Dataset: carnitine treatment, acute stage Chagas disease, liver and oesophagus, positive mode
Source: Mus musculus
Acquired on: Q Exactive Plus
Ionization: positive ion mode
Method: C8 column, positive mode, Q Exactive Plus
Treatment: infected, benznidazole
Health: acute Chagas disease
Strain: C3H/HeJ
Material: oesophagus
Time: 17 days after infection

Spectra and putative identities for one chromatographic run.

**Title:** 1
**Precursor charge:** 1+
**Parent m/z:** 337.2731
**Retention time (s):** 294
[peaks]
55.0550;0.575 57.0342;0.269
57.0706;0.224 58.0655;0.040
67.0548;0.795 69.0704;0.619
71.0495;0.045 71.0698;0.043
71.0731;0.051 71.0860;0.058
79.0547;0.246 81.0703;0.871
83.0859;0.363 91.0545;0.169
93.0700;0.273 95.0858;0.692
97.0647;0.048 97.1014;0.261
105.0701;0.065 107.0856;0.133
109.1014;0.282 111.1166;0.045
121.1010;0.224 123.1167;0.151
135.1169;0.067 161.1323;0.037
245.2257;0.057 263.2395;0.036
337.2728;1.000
Main product ions: 95.0858 C7H11+, 81.0703 C6H9+, 69.0704 C5H9+, 67.0548 C5H7+. The ion is C21H37O3+.

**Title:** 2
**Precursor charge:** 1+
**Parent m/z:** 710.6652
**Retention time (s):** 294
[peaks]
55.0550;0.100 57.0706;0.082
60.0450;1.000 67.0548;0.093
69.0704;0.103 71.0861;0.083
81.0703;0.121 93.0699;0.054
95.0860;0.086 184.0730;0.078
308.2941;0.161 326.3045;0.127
Main product ions: 308.2941 C20H38NO+, 60.0450 C2H6NO+. The ion is C44H88NO5+.

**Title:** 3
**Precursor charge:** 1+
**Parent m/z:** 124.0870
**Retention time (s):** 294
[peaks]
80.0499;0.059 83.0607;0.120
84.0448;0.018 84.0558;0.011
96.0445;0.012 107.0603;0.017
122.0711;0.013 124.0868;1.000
Fragment formulas: 107.0603 C6H7N2+, 84.0558 C3H6N3+, 83.0607 C4H7N2+, 80.0499 C5H6N+. The ion is C6H10N3+.

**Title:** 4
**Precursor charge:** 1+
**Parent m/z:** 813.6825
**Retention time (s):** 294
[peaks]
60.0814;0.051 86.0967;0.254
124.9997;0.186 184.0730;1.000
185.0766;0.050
Main product ions: 184.0730 C5H15NO4P+, 86.0967 C5H12N+. SM 42:2;O2, C47H93N2O6P, [M+H]+; sphingomyelin by its class-specific fragments.

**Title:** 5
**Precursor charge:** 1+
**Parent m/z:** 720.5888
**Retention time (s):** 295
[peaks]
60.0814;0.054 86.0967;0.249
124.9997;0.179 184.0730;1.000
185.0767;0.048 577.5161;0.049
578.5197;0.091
Assigned ions: 184.0730 C5H15NO4P+, 124.9997 C2H6O4P+, 86.0967 C5H12N+, 60.0814 C3H10N+. Lipid: PC O-32:0 (C40H82NO7P, [M+H]+).

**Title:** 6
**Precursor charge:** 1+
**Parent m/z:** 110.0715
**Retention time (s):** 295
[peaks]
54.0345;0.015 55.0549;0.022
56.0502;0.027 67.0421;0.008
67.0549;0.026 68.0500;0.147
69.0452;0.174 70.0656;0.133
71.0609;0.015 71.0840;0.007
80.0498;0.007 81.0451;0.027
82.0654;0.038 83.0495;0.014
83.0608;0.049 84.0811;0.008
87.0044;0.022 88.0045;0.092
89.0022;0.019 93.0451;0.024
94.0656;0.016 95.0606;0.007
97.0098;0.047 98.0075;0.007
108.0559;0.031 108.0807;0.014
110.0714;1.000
Peaks explained: 70.0656 C4H8N+, 69.0452 C3H5N2+, 68.0500 C4H6N+. The ion is C5H8N3+.

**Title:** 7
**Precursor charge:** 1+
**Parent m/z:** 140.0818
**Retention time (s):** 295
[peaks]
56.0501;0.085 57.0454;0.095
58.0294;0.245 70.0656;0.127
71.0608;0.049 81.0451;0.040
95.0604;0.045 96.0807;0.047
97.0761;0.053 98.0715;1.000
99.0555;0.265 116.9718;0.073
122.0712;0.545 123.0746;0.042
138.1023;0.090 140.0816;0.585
Fragment formulas: 122.0712 C6H8N3+, 99.0555 C4H7N2O+, 98.0715 C4H8N3+. The ion is C6H10N3O+.

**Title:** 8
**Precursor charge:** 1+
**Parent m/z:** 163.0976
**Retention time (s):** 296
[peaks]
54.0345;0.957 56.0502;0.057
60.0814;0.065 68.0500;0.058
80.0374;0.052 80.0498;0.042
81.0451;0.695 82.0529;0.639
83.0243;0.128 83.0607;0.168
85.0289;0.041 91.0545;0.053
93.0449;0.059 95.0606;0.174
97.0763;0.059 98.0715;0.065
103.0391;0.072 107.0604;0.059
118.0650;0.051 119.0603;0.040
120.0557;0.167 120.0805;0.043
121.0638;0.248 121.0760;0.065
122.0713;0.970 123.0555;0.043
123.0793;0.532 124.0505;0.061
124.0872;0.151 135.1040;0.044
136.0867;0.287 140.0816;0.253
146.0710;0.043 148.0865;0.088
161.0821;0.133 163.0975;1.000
Peaks explained: 136.0867 C7H10N3+, 122.0713 C6H8N3+, 95.0606 C5H7N2+, 83.0607 C4H7N2+, 81.0451 C4H5N2+, 54.0345 C3H4N+. The ion is C8H11N4+.

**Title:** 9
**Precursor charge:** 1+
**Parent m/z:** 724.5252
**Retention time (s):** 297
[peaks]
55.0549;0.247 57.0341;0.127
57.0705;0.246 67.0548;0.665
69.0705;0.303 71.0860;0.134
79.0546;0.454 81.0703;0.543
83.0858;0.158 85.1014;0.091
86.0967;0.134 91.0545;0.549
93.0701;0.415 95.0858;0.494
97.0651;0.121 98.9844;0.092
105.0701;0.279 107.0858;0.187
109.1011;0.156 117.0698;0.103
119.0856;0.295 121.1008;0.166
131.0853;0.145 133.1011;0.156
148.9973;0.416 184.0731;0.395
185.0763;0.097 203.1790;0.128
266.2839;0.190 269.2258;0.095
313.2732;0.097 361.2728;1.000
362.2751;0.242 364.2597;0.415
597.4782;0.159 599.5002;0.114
Peaks explained: 361.2728 C23H37O3+, 67.0548 C5H7+. The ion is C41H75NO7P+.

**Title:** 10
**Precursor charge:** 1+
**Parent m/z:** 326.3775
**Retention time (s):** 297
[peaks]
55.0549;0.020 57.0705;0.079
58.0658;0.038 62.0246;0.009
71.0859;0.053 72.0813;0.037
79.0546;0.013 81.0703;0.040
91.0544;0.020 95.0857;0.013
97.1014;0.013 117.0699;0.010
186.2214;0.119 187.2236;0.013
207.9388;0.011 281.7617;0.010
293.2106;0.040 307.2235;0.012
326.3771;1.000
Fragment formulas: 186.2214 C12H28N+, 72.0813 C4H10N+, 71.0859 C5H11+, 58.0658 C3H8N+, 57.0705 C4H9+, 55.0549 C4H7+. The ion is C22H48N+.

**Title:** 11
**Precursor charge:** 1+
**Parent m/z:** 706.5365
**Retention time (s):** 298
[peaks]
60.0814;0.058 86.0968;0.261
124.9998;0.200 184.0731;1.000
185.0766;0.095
Peaks explained: 184.0731 C5H15NO4P+, 124.9998 C2H6O4P+, 86.0968 C5H12N+, 60.0814 C3H10N+. Fragments are those of a phosphatidylcholine. Mass fits PC 30:0, C38H76NO8P, as [M+H]+.

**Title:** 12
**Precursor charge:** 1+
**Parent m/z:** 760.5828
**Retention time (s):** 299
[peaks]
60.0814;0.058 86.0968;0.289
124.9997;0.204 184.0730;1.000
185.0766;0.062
Assigned ions: 184.0730 C5H15NO4P+, 124.9997 C2H6O4P+, 86.0968 C5H12N+, 60.0814 C3H10N+. Lipid: PC 34:1 (C42H82NO8P, [M+H]+). Only the total of carbons and double bonds is known.

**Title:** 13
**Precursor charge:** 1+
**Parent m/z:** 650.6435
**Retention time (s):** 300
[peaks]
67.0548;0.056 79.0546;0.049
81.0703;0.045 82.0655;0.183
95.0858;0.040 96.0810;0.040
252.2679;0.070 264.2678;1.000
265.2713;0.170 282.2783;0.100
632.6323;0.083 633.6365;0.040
Peaks explained: 632.6323 C42H82NO2+, 282.2783 C18H36NO+, 264.2678 C18H34N+, 252.2679 C17H34N+, 82.0655 C5H8N+, 67.0548 C5H7+. ceramide; Cer 18:1;O2/24:0; C42H83NO3; [M+H]+. Double-bond positions are not determined.

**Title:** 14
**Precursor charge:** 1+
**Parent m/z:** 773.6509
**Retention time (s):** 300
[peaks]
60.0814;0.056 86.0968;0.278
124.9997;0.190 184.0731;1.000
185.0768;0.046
Main product ions: 184.0731 C5H15NO4P+, 124.9997 C2H6O4P+, 86.0968 C5H12N+, 60.0814 C3H10N+. SM 39:1;O2, C44H89N2O6P, [M+H]+; sphingomyelin by its class-specific fragments.

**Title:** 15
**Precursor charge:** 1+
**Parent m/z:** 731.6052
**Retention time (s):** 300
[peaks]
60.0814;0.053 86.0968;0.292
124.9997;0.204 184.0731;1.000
Peaks explained: 184.0731 C5H15NO4P+, 124.9997 C2H6O4P+, 86.0968 C5H12N+, 60.0814 C3H10N+. [M+H]+ of SM 36:1;O2, C41H83N2O6P (rule-based lipid annotation). Sum composition; the individual chains are not resolved.

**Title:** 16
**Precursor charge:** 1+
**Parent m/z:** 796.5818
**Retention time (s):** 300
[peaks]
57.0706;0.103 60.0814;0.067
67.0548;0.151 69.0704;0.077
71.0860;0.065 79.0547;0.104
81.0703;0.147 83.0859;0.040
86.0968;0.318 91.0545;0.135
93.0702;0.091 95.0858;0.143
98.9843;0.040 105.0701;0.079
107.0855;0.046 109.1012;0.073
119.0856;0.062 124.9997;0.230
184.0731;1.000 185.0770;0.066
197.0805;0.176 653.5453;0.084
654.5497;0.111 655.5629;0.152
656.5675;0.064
Assigned ions: 184.0731 C5H15NO4P+, 86.0968 C5H12N+. The ion is C45H83NO8P+. Class: Glycerophospholipids.

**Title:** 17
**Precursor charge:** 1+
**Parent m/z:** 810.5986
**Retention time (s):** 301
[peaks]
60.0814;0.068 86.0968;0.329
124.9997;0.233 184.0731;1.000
Fragments are those of a phosphatidylcholine. Mass fits PC 38:4, C46H84NO8P, as [M+H]+. Sum composition; the individual chains are not resolved.

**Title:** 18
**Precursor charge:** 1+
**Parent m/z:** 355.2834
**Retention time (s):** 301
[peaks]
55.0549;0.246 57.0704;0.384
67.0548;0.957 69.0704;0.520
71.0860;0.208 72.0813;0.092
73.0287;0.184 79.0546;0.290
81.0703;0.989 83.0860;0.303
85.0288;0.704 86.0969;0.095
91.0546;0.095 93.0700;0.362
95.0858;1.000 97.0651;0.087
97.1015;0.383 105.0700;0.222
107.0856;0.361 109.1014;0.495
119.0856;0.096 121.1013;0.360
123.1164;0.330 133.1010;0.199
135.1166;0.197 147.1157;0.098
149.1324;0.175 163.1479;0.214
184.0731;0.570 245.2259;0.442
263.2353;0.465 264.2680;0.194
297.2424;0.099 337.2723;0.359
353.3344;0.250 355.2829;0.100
Fragments: 95.0858 C7H11+, 81.0703 C6H9+. Tentative: MG 18:2 (C21H38O4, [M+H]+).
